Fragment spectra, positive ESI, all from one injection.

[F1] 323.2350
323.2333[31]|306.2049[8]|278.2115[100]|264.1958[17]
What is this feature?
Formula only (level 4): C18H30N2O3, [M+H]+. tR 43.0 min.
Peak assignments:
- 323.2333: C18H31N2O3+ precursor
- 278.2115: C17H28NO2+ loss of CH3NO
- 264.1958: C16H26NO2+ loss of C2H5NO

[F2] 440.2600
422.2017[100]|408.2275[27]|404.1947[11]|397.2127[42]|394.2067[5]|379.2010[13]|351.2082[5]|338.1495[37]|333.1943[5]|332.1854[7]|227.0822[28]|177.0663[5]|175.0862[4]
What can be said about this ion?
Unassigned. tR 43.0 min.

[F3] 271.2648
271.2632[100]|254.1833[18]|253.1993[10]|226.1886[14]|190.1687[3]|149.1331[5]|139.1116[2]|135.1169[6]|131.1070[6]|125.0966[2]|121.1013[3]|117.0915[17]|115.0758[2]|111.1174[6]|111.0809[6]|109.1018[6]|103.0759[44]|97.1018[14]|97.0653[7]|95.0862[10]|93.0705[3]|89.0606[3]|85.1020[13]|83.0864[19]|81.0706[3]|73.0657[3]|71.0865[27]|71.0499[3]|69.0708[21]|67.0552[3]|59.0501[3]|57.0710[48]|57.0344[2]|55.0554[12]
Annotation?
Likely formula C17H34O2 ([M+H]+, ion C17H35O2+). tR 43.1 min.
Peak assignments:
- 271.2632: C17H35O2+ precursor
- 149.1331: C11H17+
- 139.1116: C9H15O+
- 135.1169: C10H15+
- 131.1070: C7H15O2+
- 125.0966: C8H13O+
- 121.1013: C9H13+
- 117.0915: C6H13O2+
- 115.0758: C6H11O2+
- 111.1174: C8H15+
- 111.0809: C7H11O+
- 109.1018: C8H13+
- 103.0759: C5H11O2+
- 97.1018: C7H13+
- 97.0653: C6H9O+
- 95.0862: C7H11+
- 93.0705: C7H9+
- 85.1020: C6H13+
- 83.0864: C6H11+
- 81.0706: C6H9+
- 73.0657: C4H9O+
- 71.0865: C5H11+
- 71.0499: C4H7O+
- 69.0708: C5H9+
- 67.0552: C5H7+
- 59.0501: C3H7O+
- 57.0710: C4H9+
- 57.0344: C3H5O+
- 55.0554: C4H7+
Structure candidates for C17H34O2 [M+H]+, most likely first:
- Methyl hexadecanoate, CCCCCCCCCCCCCCCC(=O)OC: 38%
- not listed: 62%

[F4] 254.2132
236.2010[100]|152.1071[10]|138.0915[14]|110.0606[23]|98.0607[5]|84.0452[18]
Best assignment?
Composition C15H28NO2+; not identified further. tR 43.1 min.
Peak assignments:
- 236.2010: C15H26NO+ loss of H2O
- 152.1071: C9H14NO+
- 138.0915: C8H12NO+
- 110.0606: C6H8NO+
- 98.0607: C5H8NO+
- 84.0452: C4H6NO+

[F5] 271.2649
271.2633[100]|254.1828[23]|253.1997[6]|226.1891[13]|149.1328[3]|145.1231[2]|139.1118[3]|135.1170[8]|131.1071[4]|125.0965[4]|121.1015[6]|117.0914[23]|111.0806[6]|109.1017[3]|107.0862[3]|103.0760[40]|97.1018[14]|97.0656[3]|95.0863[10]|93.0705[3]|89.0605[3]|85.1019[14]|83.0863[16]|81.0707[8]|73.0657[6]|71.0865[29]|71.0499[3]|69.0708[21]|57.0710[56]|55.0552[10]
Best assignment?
Likely formula C17H34O2 ([M+H]+, ion C17H35O2+). Likely class: Fatty Acyls. tR 43.1 min.
Peak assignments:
- 271.2633: C17H35O2+ precursor
- 149.1328: C11H17+
- 145.1231: C8H17O2+
- 139.1118: C9H15O+
- 135.1170: C10H15+
- 131.1071: C7H15O2+
- 125.0965: C8H13O+
- 121.1015: C9H13+
- 117.0914: C6H13O2+
- 111.0806: C7H11O+
- 109.1017: C8H13+
- 107.0862: C8H11+
- 103.0760: C5H11O2+
- 97.1018: C7H13+
- 97.0656: C6H9O+
- 95.0863: C7H11+
- 93.0705: C7H9+
- 85.1019: C6H13+
- 83.0863: C6H11+
- 81.0707: C6H9+
- 73.0657: C4H9O+
- 71.0865: C5H11+
- 71.0499: C4H7O+
- 69.0708: C5H9+
- 57.0710: C4H9+
- 55.0552: C4H7+
Structure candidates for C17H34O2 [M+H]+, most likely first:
- Methyl hexadecanoate, CCCCCCCCCCCCCCCC(=O)OC: 38%
- not listed: 62%

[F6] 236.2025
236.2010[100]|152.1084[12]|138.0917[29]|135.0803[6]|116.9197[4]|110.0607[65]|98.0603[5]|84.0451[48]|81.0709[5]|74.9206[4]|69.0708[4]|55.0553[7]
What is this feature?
Composition C15H26NO+; not identified further. tR 43.1 min.
Peak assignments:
- 236.2010: C15H26NO+ precursor
- 138.0917: C8H12NO+ loss of C7H14
- 135.0803: C9H11O+
- 110.0607: C6H8NO+
- 98.0603: C5H8NO+
- 84.0451: C4H6NO+
- 81.0709: C6H9+
- 69.0708: C5H9+
- 55.0553: C4H7+

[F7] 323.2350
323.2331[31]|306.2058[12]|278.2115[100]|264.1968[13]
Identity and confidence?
Ion C18H31N2O3+; neutral C18H30N2O3, RDBE 5; structure open. tR 43.1 min.
Peak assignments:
- 323.2331: C18H31N2O3+ precursor
- 306.2058: C18H28NO3+ loss of NH3
- 278.2115: C17H28NO2+ loss of CH3NO
- 264.1968: C16H26NO2+ loss of C2H5NO

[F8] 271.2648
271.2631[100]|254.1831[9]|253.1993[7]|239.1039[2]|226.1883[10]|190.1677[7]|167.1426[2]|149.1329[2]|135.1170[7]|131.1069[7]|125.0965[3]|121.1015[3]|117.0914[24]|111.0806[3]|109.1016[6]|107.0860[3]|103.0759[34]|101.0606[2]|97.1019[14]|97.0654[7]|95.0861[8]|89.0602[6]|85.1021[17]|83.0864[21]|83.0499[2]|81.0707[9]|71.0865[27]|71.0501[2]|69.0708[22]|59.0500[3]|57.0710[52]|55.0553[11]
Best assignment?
Likely formula C17H34O2 ([M+H]+, ion C17H35O2+). Likely class: Fatty Acyls. tR 43.1 min.
Peak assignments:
- 271.2631: C17H35O2+ precursor
- 149.1329: C11H17+
- 135.1170: C10H15+
- 131.1069: C7H15O2+
- 125.0965: C8H13O+
- 121.1015: C9H13+
- 117.0914: C6H13O2+
- 111.0806: C7H11O+
- 109.1016: C8H13+
- 107.0860: C8H11+
- 103.0759: C5H11O2+
- 101.0606: C5H9O2+
- 97.1019: C7H13+
- 97.0654: C6H9O+
- 95.0861: C7H11+
- 85.1021: C6H13+
- 83.0864: C6H11+
- 83.0499: C5H7O+
- 81.0707: C6H9+
- 71.0865: C5H11+
- 71.0501: C4H7O+
- 69.0708: C5H9+
- 59.0500: C3H7O+
- 57.0710: C4H9+
- 55.0553: C4H7+
Structure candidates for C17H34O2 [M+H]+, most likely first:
- Methyl hexadecanoate, CCCCCCCCCCCCCCCC(=O)OC: 38%
- not listed: 62%

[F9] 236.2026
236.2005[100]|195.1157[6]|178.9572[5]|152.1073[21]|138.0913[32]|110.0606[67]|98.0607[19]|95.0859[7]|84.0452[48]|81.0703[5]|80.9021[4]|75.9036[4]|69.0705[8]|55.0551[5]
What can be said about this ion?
Composition C15H26NO+; not identified further. tR 43.1 min.
Peak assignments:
- 236.2005: C15H26NO+ precursor
- 152.1073: C9H14NO+ loss of C6H12
- 138.0913: C8H12NO+ loss of C7H14
- 110.0606: C6H8NO+
- 98.0607: C5H8NO+
- 95.0859: C7H11+
- 84.0452: C4H6NO+
- 81.0703: C6H9+
- 69.0705: C5H9+
- 55.0551: C4H7+

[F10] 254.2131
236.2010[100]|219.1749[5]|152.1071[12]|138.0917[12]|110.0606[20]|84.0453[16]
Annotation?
Composition C15H28NO2+; not identified further. tR 43.1 min.
Peak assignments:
- 236.2010: C15H26NO+ loss of H2O
- 219.1749: C15H23O+ loss of H2O + NH3
- 152.1071: C9H14NO+
- 138.0917: C8H12NO+
- 110.0606: C6H8NO+
- 84.0453: C4H6NO+

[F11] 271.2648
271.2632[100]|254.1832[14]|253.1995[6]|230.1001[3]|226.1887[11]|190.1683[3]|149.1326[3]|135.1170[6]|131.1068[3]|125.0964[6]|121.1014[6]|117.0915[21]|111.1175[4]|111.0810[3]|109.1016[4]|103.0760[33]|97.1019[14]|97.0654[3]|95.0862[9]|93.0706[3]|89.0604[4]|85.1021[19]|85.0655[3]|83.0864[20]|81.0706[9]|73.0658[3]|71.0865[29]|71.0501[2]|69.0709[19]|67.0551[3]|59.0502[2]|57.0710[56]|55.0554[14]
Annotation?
Likely formula C17H34O2 ([M+H]+, ion C17H35O2+). Likely class: Fatty Acyls. tR 43.1 min.
Peak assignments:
- 271.2632: C17H35O2+ precursor
- 149.1326: C11H17+
- 135.1170: C10H15+
- 131.1068: C7H15O2+
- 125.0964: C8H13O+
- 121.1014: C9H13+
- 117.0915: C6H13O2+
- 111.1175: C8H15+
- 111.0810: C7H11O+
- 109.1016: C8H13+
- 103.0760: C5H11O2+
- 97.1019: C7H13+
- 97.0654: C6H9O+
- 95.0862: C7H11+
- 93.0706: C7H9+
- 85.1021: C6H13+
- 85.0655: C5H9O+
- 83.0864: C6H11+
- 81.0706: C6H9+
- 73.0658: C4H9O+
- 71.0865: C5H11+
- 71.0501: C4H7O+
- 69.0709: C5H9+
- 67.0551: C5H7+
- 59.0502: C3H7O+
- 57.0710: C4H9+
Structure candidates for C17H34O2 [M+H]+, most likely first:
- Methyl hexadecanoate, CCCCCCCCCCCCCCCC(=O)OC: 38%
- not listed: 62%

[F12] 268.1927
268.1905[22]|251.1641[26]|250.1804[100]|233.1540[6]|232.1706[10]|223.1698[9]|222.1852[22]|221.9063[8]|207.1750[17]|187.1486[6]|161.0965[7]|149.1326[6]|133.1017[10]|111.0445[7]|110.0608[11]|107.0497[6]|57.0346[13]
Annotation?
Likely formula C15H25NO3 ([M+H]+, ion C15H26NO3+). tR 43.1 min.
Peak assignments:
- 268.1905: C15H26NO3+ precursor
- 251.1641: C15H23O3+ loss of NH3
- 250.1804: C15H24NO2+ loss of H2O
- 233.1540: C15H21O2+ loss of H2O + NH3
- 232.1706: C15H22NO+ loss of 2 H2O
- 223.1698: C14H23O2+ loss of CH3NO
- 222.1852: C14H24NO+ loss of CH2O2
- 207.1750: C14H23O+ loss of CH3NO2
- 187.1486: C14H19+ loss of CH7NO3
- 149.1326: C11H17+
- 133.1017: C10H13+
- 111.0445: C6H7O2+
- 110.0608: C6H8NO+
- 107.0497: C7H7O+
- 57.0346: C3H5O+

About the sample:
Organism: Streptomyces coelicolor
Acquired on: Diones UltiMate 3000
Study design: UPLC-MS/MS of crude extracts from Streptomyces coelicolor strains, apparently including mutants named actAB, soxR and 511, 145.
Preparation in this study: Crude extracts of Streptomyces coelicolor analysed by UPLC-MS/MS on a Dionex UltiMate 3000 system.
Project: Streptomyces data August 2019
Keywords: Streptomyces
